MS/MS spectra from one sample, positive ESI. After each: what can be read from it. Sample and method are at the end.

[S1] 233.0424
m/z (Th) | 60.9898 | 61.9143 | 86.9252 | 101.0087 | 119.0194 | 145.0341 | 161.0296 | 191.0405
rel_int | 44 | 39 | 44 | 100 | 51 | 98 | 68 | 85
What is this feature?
Unknown. Collision energy 27.5.

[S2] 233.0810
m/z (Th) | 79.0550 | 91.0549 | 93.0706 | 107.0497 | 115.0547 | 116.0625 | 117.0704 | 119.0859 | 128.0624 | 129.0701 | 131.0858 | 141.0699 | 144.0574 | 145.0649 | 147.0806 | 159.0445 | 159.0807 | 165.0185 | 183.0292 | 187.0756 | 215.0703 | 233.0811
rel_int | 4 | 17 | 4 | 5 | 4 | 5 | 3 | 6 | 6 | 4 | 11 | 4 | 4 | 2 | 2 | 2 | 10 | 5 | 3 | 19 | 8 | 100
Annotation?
Ion formula C13H13O4+; adduct and structure open. (p = 1.00). Collision energy 27.5.
Assigned peaks: 79.0550 C6H7+ (C7H6O4 lost); 91.0549 C7H7+ (C6H6O4 lost); 93.0706 C7H9+ (C6H4O4 lost); 107.0497 C7H7O+ (C6H6O3 lost); 115.0547 C9H7+ (C4H6O4 lost); 116.0625 C9H8+•; 117.0704 C9H9+ (C4H4O4 lost); 119.0859 C9H11+ (C4H2O4 lost); 128.0624 C10H8+•; 129.0701 C10H9+ (C3H4O4 lost); 131.0858 C10H11+ (C3H2O4 lost); 141.0699 C11H9+ (C2H4O4 lost); 144.0574 C10H8O+•; 145.0649 C10H9O+ (C3H4O3 lost); 147.0806 C10H11O+ (C3H2O3 lost); 159.0445 C10H7O2+ (C3H6O2 lost); 159.0807 C11H11O+ (C2H2O3 lost); 165.0185 C8H5O4+ (C5H8 lost); 187.0756 C12H11O2+ (CH2O2 lost); 215.0703 C13H11O3+ (H2O lost); 233.0811 C13H13O4+ (precursor)

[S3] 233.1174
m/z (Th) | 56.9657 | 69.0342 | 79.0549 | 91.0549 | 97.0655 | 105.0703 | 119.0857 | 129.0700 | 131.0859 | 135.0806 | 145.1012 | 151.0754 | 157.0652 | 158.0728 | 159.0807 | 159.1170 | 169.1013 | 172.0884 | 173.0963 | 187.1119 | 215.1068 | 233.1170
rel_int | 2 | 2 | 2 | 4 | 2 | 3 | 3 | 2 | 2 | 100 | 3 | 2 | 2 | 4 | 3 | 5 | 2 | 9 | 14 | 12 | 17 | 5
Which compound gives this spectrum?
Ion formula C14H17O3+; adduct and structure open. (p = 1.00). Collision energy 27.5.
Assigned peaks: 135.0806 C9H11O+ (C5H6O2 lost); 159.1170 C12H15+ (C2H2O3 lost); 173.0963 C12H13O+ (C2H4O2 lost); 187.1119 C13H15O+ (CH2O2 lost); 215.1068 C14H15O2+ (H2O lost); 233.1170 C14H17O3+ (precursor)

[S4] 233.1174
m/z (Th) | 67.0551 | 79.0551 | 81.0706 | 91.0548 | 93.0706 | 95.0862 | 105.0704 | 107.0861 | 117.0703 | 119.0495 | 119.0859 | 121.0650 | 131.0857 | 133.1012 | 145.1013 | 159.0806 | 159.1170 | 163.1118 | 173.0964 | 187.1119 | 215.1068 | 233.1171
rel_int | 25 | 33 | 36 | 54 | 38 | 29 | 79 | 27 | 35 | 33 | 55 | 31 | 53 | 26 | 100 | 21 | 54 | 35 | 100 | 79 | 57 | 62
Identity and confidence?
Ion formula C14H17O3+; adduct and structure open. (p = 1.00). Collision energy 27.5.
Assigned peaks: 67.0551 C5H7+ (C9H10O3 lost); 79.0551 C6H7+ (C8H10O3 lost); 81.0706 C6H9+ (C8H8O3 lost); 91.0548 C7H7+ (C7H10O3 lost); 93.0706 C7H9+ (C7H8O3 lost); 95.0862 C7H11+ (C7H6O3 lost); 105.0704 C8H9+ (C6H8O3 lost); 107.0861 C8H11+ (C6H6O3 lost); 117.0703 C9H9+ (C5H8O3 lost); 119.0495 C8H7O+ (C6H10O2 lost); 119.0859 C9H11+ (C5H6O3 lost); 121.0650 C8H9O+ (C6H8O2 lost); 131.0857 C10H11+ (C4H6O3 lost); 133.1012 C10H13+ (C4H4O3 lost); 145.1013 C11H13+ (C3H4O3 lost); 159.0806 C11H11O+ (C3H6O2 lost); 159.1170 C12H15+ (C2H2O3 lost); 163.1118 C11H15O+ (C3H2O2 lost); 173.0964 C12H13O+ (C2H4O2 lost); 187.1119 C13H15O+ (CH2O2 lost); 215.1068 C14H15O2+ (H2O lost); 233.1171 C14H17O3+ (precursor)

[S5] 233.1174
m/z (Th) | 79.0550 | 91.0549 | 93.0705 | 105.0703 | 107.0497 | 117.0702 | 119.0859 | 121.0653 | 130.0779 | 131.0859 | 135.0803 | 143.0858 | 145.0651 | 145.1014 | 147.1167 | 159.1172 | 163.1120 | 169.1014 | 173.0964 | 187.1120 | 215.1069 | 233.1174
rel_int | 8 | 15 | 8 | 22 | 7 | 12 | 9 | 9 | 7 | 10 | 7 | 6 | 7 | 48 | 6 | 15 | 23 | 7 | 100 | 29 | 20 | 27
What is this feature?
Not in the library, but it fragments like Leucodin (CC1=C2C(=O)CC(C)=C2C2OC(=O)C(C)C2CC1) offset by -14.0157 = -CH2. So [M+H]+ of C14H16O3. Probably one CH2 fewer (demethylated form or lower homolog); the site is not known. The scaffold is a hypothesis. Collision energy 27.5.
Assigned peaks: 79.0550 C6H7+ (C8H10O3 lost); 91.0549 C7H7+ (C7H10O3 lost); 93.0705 C7H9+ (C7H8O3 lost); 105.0703 C8H9+ (C6H8O3 lost); 107.0497 C7H7O+ (C7H10O2 lost); 117.0702 C9H9+ (C5H8O3 lost); 119.0859 C9H11+ (C5H6O3 lost); 121.0653 C8H9O+ (C6H8O2 lost); 131.0859 C10H11+ (C4H6O3 lost); 135.0803 C9H11O+ (C5H6O2 lost); 143.0858 C11H11+ (C3H6O3 lost); 145.0651 C10H9O+ (C4H8O2 lost); 145.1014 C11H13+ (C3H4O3 lost); 159.1172 C12H15+ (C2H2O3 lost); 163.1120 C11H15O+ (C3H2O2 lost); 169.1014 C13H13+ (CH2O2 + H2O lost); 173.0964 C12H13O+ (C2H4O2 lost); 187.1120 C13H15O+ (CH2O2 lost); 215.1069 C14H15O2+ (H2O lost); 233.1174 C14H17O3+ (precursor)

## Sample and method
Species named by the depositors: Rhynchosia volubilis
Mass spectrometer: Q Exactive
Study: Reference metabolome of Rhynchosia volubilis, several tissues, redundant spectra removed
